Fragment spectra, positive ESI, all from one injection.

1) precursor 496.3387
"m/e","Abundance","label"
"496.342","1000","C24H51NO7P+ (precursor)"
"355.323","211","C22H43O3+"
"184.072","127",""
"478.335","76",""
"283.175","49",""
"479.386","44",""
"478.319","39",""
"100.112","31","C6H14N+"
"461.413","26",""
"435.285","19","C22H44O6P+"
"88.110","17",""
"341.303","17","C21H41O3+"
"181.018","12",""
"177.112","12",""
"86.098","11",""
"324.335","11",""
"104.107","11","C5H14NO+"
"355.353","9",""
Which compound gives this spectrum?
Composition C24H51NO7P+; not identified further. Class: Glycerophospholipids. Confidence 1.00. It comes off at 3.0 min.

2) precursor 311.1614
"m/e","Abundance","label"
"311.165","1000","C20H23O3+ (precursor)"
"161.096","381","C11H13O+"
"135.044","249","C8H7O2+"
"294.202","47",""
"146.073","34",""
"177.057","33",""
"293.226","28",""
"255.100","13",""
"276.198","12",""
"251.179","10",""
"195.175","10",""
"133.102","9",""
"237.091","9",""
"117.069","8",""
"193.117","8",""
"203.106","8","C13H15O2+"
"293.212","8",""
"224.124","8",""
Identity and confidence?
[M+H]+ of C20H22O3. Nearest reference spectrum Avobenzone, COc1ccc(C(=O)CC(=O)c2ccc(C(C)(C)C)cc2)cc1; the fit is partial, so an isomer is as likely. Belongs to Phenylpropanoids and polyketides > Linear 1,3-diarylpropanoids. It comes off at 2.0 min.

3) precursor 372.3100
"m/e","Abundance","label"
"263.238","1000","C18H31O+"
"283.262","804","C18H35O2+"
"337.273","757","C21H37O3+"
"245.227","624","C18H29+"
"355.285","496","C21H39O4+"
"95.088","126",""
"161.133","108","C12H17+"
"163.147","103","C12H19+"
"81.072","100",""
"109.101","84","C8H13+"
"67.057","78",""
"175.147","78","C13H19+"
"123.117","66","C9H15+"
"149.133","65","C11H17+"
"121.102","62","C9H13+"
"147.118","59","C11H15+"
"135.120","58",""
"355.107","53",""
Best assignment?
Composition C21H42NO4+; not identified further. Class: Fatty Acyls. Confidence 1.00. It comes off at 2.3 min.

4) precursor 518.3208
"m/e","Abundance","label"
"518.321","1000","C24H50NNaO7P+ (precursor)"
"459.248","479","C21H41NaO7P+"
"313.274","103","C19H37O3+"
"146.981","71","C2H5NaO4P+"
"104.107","25","C5H14NO+"
"516.677","10",""
"86.097","8",""
"415.226","8",""
"257.247","5",""
Identity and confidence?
Composition C24H50NNaO7P+; not identified further. Class: Glycerophospholipids. Confidence 1.00. It comes off at 1.5 min.

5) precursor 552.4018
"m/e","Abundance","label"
"552.401","1000","C28H59NO7P+ (precursor)"
"184.074","191",""
"534.390","100","C28H57NO6P+"
"104.107","35","C5H14NO+"
"369.337","9","C23H45O3+"
"125.001","9","C2H6O4P+"
"411.347","7",""
"475.316","6",""
"86.098","6",""
"550.653","5",""
Which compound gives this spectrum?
Lipid: LPC 20:0 (C28H58NO7P, [M+H]+). It comes off at 3.4 min.

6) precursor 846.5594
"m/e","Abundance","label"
"846.557","1000","C46H82NNaO9P+ (precursor)"
"787.484","255","C43H73NaO9P+"
"663.491","170",""
"828.547","21","C46H80NNaO8P+"
"184.074","12",""
Best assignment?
[M+Na]+ of PC 38:5;O, C46H82NO9P. Confidence 0.93. It comes off at 4.2 min.

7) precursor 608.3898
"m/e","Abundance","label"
"608.389","1000","C30H59NO9P+ (precursor)"
"341.305","201","C21H41O3+"
"184.072","172",""
"449.364","96","C28H49O4+"
"467.369","53","C28H52O3P+"
"590.378","22","C30H57NO8P+"
"548.332","18","C27H51NO8P+"
"464.308","14",""
"482.310","11",""
"482.337","10",""
"124.998","8",""
"489.275","7",""
What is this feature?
Composition C30H59NO9P+; not identified further. Class: Glycerophospholipids. Confidence 0.91. It comes off at 2.8 min.

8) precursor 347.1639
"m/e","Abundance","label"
"347.165","1000","C23H23O3+ (precursor)"
"329.156","494","C23H21O2+"
"291.175","226","C21H23O+"
"273.165","225","C21H21+"
"119.086","157","C9H11+"
"301.159","119","C22H21O+"
"258.137","93",""
"319.170","75","C22H23O2+"
"251.102","75",""
"213.128","65","C15H17O+"
"91.056","60",""
"277.159","53","C20H21O+"
"243.124","49",""
"223.129","47",""
"303.179","46",""
"269.122","35",""
"129.067","30",""
"330.003","29",""
Identity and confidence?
Composition C23H23O3+; not identified further. Confidence 0.98. It comes off at 0.8 min.

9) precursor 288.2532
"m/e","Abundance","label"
"253.216","1000","C16H29O2+"
"271.227","476","C16H31O3+"
"235.205","352","C16H27O+"
"217.196","275","C16H25+"
"135.117","157","C10H15+"
"207.212","154","C15H27+"
"225.220","145","C15H29O+"
"288.254","109","C16H34NO3+ (precursor)"
"81.073","98",""
"95.087","97","C7H11+"
"191.180","93",""
"109.102","79","C8H13+"
"153.125","65",""
"147.117","60","C11H15+"
"137.135","55",""
"151.149","55",""
"67.057","53",""
"119.088","52",""
Best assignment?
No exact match. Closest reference: Nephrosteranic acid, CCCCCCCCCCCC1OC(=O)C(C)C1C(=O)O ([M+NH4]+ 316.2482), shifted by -27.9949 (-CO). (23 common, 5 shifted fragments) So [M+NH4]+ of C16H30O3. The formula is firmer than the structure. It comes off at 0.8 min.

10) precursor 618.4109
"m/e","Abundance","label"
"618.409","1000","C32H61NO8P+ (precursor)"
"184.074","252",""
"477.358","104","C29H49O5+"
"559.306","58",""
"600.372","12",""
"313.275","9",""
"558.443","9",""
"367.282","6",""
"125.000","6",""
"435.301","6",""
"435.332","5",""
Annotation?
Level 3: PC 24:2 | C32H60NO8P | [M+H]+. Sum composition; the individual chains are not resolved. It comes off at 2.2 min.

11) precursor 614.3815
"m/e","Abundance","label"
"614.380","1000","C30H58NNaO8P+ (precursor)"
"555.306","460","C27H49NaO8P+"
"431.316","109",""
"146.982","12",""
"532.347","12",""
"532.325","11",""
"596.399","9",""
"184.074","6",""
"573.420","6",""
"451.219","6",""
Which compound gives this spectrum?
Ion C30H58NNaO8P+, likely [M+Na]+ of C30H58NO8P; structure open. Class: Glycerophospholipids. Confidence 0.97. It comes off at 2.1 min.

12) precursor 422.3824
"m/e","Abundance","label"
"319.283","1000","C18H39O4+"
"422.381","569","C23H52NO5+ (precursor)"
"405.357","504","C23H49O5+"
"151.096","228","C6H15O4+"
"319.308","83",""
"133.086","78",""
"88.114","70",""
"257.247","63",""
"339.212","63",""
"184.072","56",""
"335.220","50",""
"405.393","41",""
"349.226","38",""
"327.059","37",""
"149.026","33",""
"127.110","31",""
"123.115","30",""
"89.064","29",""
What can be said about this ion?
Ion C23H52NO5+, likely [M+NH4]+ of C23H48O5; structure open. Confidence 0.94. It comes off at 2.8 min.

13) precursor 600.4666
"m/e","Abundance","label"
"600.464","1000","C30H66NO10+ (precursor)"
"415.253","204","C18H39O10+"
"465.260","140",""
"195.138","80","C12H19O2+"
"133.089","77",""
"557.311","54",""
"387.218","45",""
"89.062","37",""
"347.183","34",""
"583.318","33",""
"540.315","32",""
"177.111","30","C8H17O4+"
"465.274","20",""
"151.152","17",""
"583.342","17",""
"540.243","11",""
"221.136","10",""
Annotation?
Composition C30H66NO10+; not identified further. Class: Organooxygen compounds. Confidence 0.98. It comes off at 3.1 min.

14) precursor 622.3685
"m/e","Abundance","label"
"481.351","1000","C28H49O6+"
"184.073","192",""
"341.301","25",""
"141.055","20",""
"604.365","16",""
"562.332","14",""
"479.818","11",""
Best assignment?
Composition C30H57NO10P+; not identified further. Class: Glycerophospholipids. Confidence 0.99. It comes off at 2.8 min.

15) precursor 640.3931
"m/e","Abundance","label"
"640.395","1000","C32H60NNaO8P+ (precursor)"
"581.320","317","C29H51NaO8P+"
"457.329","124",""
"605.400","85",""
"483.361","71",""
"184.074","62",""
"520.269","21",""
"622.422","20",""
"482.357","17",""
"185.077","16",""
"604.376","13",""
"146.983","10",""
"580.296","10",""
"463.338","10",""
"623.406","10",""
"580.378","9",""
"459.216","8",""
"597.305","7",""
Identity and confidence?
[M+Na]+ of PC 24:2, C32H60NO8P. Confidence 0.91. It comes off at 2.2 min.

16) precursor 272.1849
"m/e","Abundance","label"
"255.160","1000","C14H23O4+"
"195.138","826","C12H19O2+"
"272.185","203","C14H26NO4+ (precursor)"
"149.134","85",""
"167.141","68",""
"151.147","67",""
"139.075","67","C8H11O2+"
"109.103","51","C8H13+"
"137.096","40","C9H13O+"
"237.148","38",""
"125.096","36",""
"191.145","32",""
"193.159","28",""
"135.081","26",""
"111.080","24",""
"57.073","18",""
"123.117","17",""
"254.208","16",""
What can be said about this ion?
Composition C14H26NO4+; not identified further. Confidence 1.00. It comes off at 0.4 min.

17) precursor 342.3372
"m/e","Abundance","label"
"325.310","1000","C21H41O2+"
"342.336","500","C21H44NO2+ (precursor)"
"307.298","243","C21H39O+"
"241.216","112","C15H29O2+"
"227.201","112","C14H27O2+"
"289.288","111","C21H37+"
"167.142","94","C11H19O+"
"185.153","89","C11H21O2+"
"213.182","88",""
"269.244","80",""
"223.205","78",""
"300.256","78",""
"57.073","76",""
"181.160","76","C12H21O+"
"199.170","74","C12H23O2+"
"85.103","68",""
"177.163","63","C13H21+"
"195.176","62",""
What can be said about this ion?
Composition C21H44NO2+; not identified further. Confidence 0.99. It comes off at 3.7 min.
Possible structures for C21H40O2 [M+NH4]+ (probability): 10-[(1R,2S)-2-octylcyclopropyl]decanoic acid, CCCCCCCCC1CC1CCCCCCCCCC(=O)O: 0.10; none of these: 0.90

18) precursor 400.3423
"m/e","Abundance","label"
"311.293","1000","C20H39O2+"
"291.265","176",""
"365.306","152","C23H41O3+"
"383.314","128","C23H43O4+"
"271.160","100",""
"383.289","95",""
"400.340","76","C23H46NO4+ (precursor)"
"273.256","66","C20H33+"
"365.349","61",""
"88.113","54",""
"382.344","41",""
"184.080","34",""
"163.159","32",""
"365.287","29",""
"209.132","28",""
"95.086","24",""
"165.094","23",""
"347.330","21",""
Annotation?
Composition C23H46NO4+; not identified further. Confidence 0.98. It comes off at 3.1 min.
Possible structures for C23H42O4 [M+NH4]+ (probability): 2-prop-2-enoyloxyethyl octadecanoate, C=CC(=O)OCCOC(=O)CCCCCCCCCCCCCCCCC: 0.23; C=CC(=O)OCCCCOC(=O)CCCCCCCCCCCCCCC (in silico): 0.03; none of these: 0.74

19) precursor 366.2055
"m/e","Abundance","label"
"349.180","1000","C23H25O3+"
"277.122","741","C19H17O2+"
"291.138","445","C20H19O2+"
"321.184","392","C22H25O2+"
"213.093","308","C14H13O2+"
"366.205","302","C23H28NO3+ (precursor)"
"119.085","253","C9H11+"
"231.102","196","C14H15O3+"
"249.129","191","C18H17O+"
"279.094","138",""
"105.035","118","C7H5O+"
"105.070","94","C8H9+"
"243.141","87",""
"153.055","87","C8H9O3+"
"185.099","86",""
"157.102","79","C12H13+"
"233.132","69","C18H17+"
"165.089","69",""
Annotation?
The ion is best explained as C23H28NO3+. It comes off at 0.9 min.

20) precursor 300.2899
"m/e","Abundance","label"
"283.264","1000","C18H35O2+"
"265.255","469","C18H33O+"
"247.243","264","C18H31+"
"135.118","135","C10H15+"
"300.290","120","C18H38NO2+ (precursor)"
"282.279","100","C18H36NO+"
"283.169","74",""
"191.181","73",""
"163.148","64","C12H19+"
"121.101","57","C9H13+"
"69.072","54",""
"83.088","53",""
"149.133","52","C11H17+"
"57.073","52",""
"125.097","50","C8H13O+"
"185.156","49",""
"213.185","47","C13H25O2+"
"283.181","45",""
Annotation?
Composition C18H38NO2+; not identified further. Confidence 1.00. It comes off at 3.0 min.

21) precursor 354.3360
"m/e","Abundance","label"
"354.336","1000","C22H44NO2+ (precursor)"
"336.325","440","C22H42NO+"
"319.302","332","C22H39O+"
"337.311","234","C22H41O2+"
"301.288","113","C22H37+"
"336.290","110",""
"228.193","73",""
"212.204","71",""
"283.264","66","C18H35O2+"
"306.279","66","C20H36NO+"
"95.086","62","C7H11+"
"175.145","62",""
"97.104","53",""
"69.072","53",""
"81.072","52",""
"83.087","49",""
"337.217","43",""
"123.118","42","C9H15+"
Identity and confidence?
Composition C22H44NO2+; not identified further. Confidence 1.00. It comes off at 2.6 min.

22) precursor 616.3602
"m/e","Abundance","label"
"616.357","1000","C29H56NNaO9P+ (precursor)"
"557.285","289","C26H47NaO9P+"
"433.292","168",""
"475.342","18","C27H48NaO5+"
"184.077","17",""
"411.309","15",""
"457.222","7",""
"556.297","7",""
"478.317","6",""
"146.979","6",""
"573.299","6",""
"441.258","5",""
"441.231","5",""
What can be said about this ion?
Composition C29H56NNaO9P+; not identified further. Class: Glycerophospholipids. Confidence 0.91. It comes off at 1.8 min.

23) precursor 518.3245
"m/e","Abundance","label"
"518.321","1000","C26H49NO7P+ (precursor)"
"184.072","299",""
"500.310","70",""
"104.107","69","C5H14NO+"
"438.389","58",""
"421.351","55",""
"125.000","26","C2H6O4P+"
"459.239","25",""
"197.073","22",""
"86.097","18","C5H12N+"
"377.264","15",""
"501.324","9",""
"418.248","8",""
Annotation?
Level 3: LPC 18:3 | C26H48NO7P | [M+H]+. Double-bond position and branching are not determined. It comes off at 1.1 min.

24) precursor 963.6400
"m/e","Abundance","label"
"963.638","1000","C46H97N2O14P2+ (precursor)"
"482.323","810",""
"464.312","164",""
"341.305","148","C21H41O3+"
"421.270","20",""
Which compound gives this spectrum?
Composition C46H97N2O14P2+; not identified further. Class: Glycerophospholipids. Confidence 0.95. It comes off at 2.5 min.

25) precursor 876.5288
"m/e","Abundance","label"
"876.533","1000","C46H80NNaO11P+ (precursor)"
"817.459","196","C43H71NaO11P+"
"693.463","119",""
"858.549","20",""
"858.484","14",""
"873.750","12",""
"858.592","12",""
"675.452","10",""
"605.420","9",""
"859.659","9",""
"184.072","9",""
What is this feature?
Ion C46H80NNaO11P+, likely [M+Na]+ of C46H80NO11P; structure open. Class: Glycerophospholipids. Confidence 0.90. It comes off at 3.0 min.
Possible structures for C46H80NO11P [M+Na]+ (probability): PC(18:4(6Z,9Z,12Z,15Z)/PGF1alpha), CCC=CCC=CCC=CCC=CCCCCC(=O)OCC(COP(=O)([O-])OCC[N+](C)(C)C)OC(=O)CCCCCCC1C(O)CC(O)C1C=CC(O)CCCCC: 0.17; CCCCCC=CCC=CCCCCCCCC(=O)OC(COC(=O)CCCC=CCC1C(O)CC(=O)C1C=CC(O)CCCCC)COP(=O)([O-])OCC[N+](C)(C)C: 0.05; CCCCCC=CCC=CCC=CCC(O)C(O)CCCC(=O)OC(COC(=O)CCCCCCCCc1oc(CCC)c(C)c1C)COP(=O)([O-])OCC[N+](C)(C)C: 0.04; CCCCCC=CCC=CCC=CCC(O)C(O)CCCC(=O)OCC(COP(=O)([O-])OCC[N+](C)(C)C)OC(=O)CCCCCCCCc1oc(CCC)c(C)c1C: 0.04; none of these: 0.70

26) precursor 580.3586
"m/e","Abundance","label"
"580.361","1000","C28H55NO9P+ (precursor)"
"439.343","864","C26H47O5+"
"184.072","123",""
"520.273","89",""
"562.338","79",""
"395.317","41","C24H43O4+"
"459.219","23",""
"310.304","19",""
"520.248","17",""
"99.045","15",""
"459.197","12",""
What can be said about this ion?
Composition C28H55NO9P+; not identified further. Class: Glycerophospholipids. Confidence 0.99. It comes off at 2.8 min.

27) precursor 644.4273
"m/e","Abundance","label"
"644.426","1000","C34H63NO8P+ (precursor)"
"184.073","208",""
"503.372","110","C31H51O5+"
"585.309","30",""
"459.279","20",""
"461.324","14","C28H45O5+"
"393.314","12","C21H46O4P+"
"339.291","10","C21H39O3+"
"626.355","10",""
"183.103","9","C10H15O3+"
"546.339","8",""
"541.234","8",""
"642.354","8",""
"585.332","7",""
"642.408","7",""
"125.003","7",""
"562.313","6",""
Identity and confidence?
Lipid: PC 26:3 (C34H62NO8P, [M+H]+). It comes off at 2.3 min.

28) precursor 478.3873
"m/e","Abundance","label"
"88.112","1000","C5H14N+"
"478.388","981","C29H52NO4+ (precursor)"
"418.242","114",""
"172.118","73",""
"102.129","71","C6H16N+"
"425.292","61",""
"217.187","44",""
"184.074","30",""
"394.232","30",""
"88.074","14",""
Which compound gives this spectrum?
Composition C29H52NO4+; not identified further. Confidence 0.97. It comes off at 2.9 min.

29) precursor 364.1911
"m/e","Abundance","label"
"347.163","1000","C23H23O3+"
"329.153","488","C23H21O2+"
"364.192","253","C23H26NO3+ (precursor)"
"273.162","176",""
"291.173","149","C21H23O+"
"119.086","101","C9H11+"
"319.168","87","C22H23O2+"
"301.159","83","C22H21O+"
"258.139","47",""
"213.128","43","C15H17O+"
"251.105","43",""
"269.115","28",""
"303.175","27",""
"243.117","27",""
"91.056","24",""
"277.157","22",""
"229.085","20",""
"286.134","19",""
Annotation?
Composition C23H26NO3+; not identified further. Confidence 0.98. It comes off at 0.8 min.

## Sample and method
Organism or sample type: Mus musculus
Sample: genotype: db/m; material: kidney; enos background: +/+; health: control
Project: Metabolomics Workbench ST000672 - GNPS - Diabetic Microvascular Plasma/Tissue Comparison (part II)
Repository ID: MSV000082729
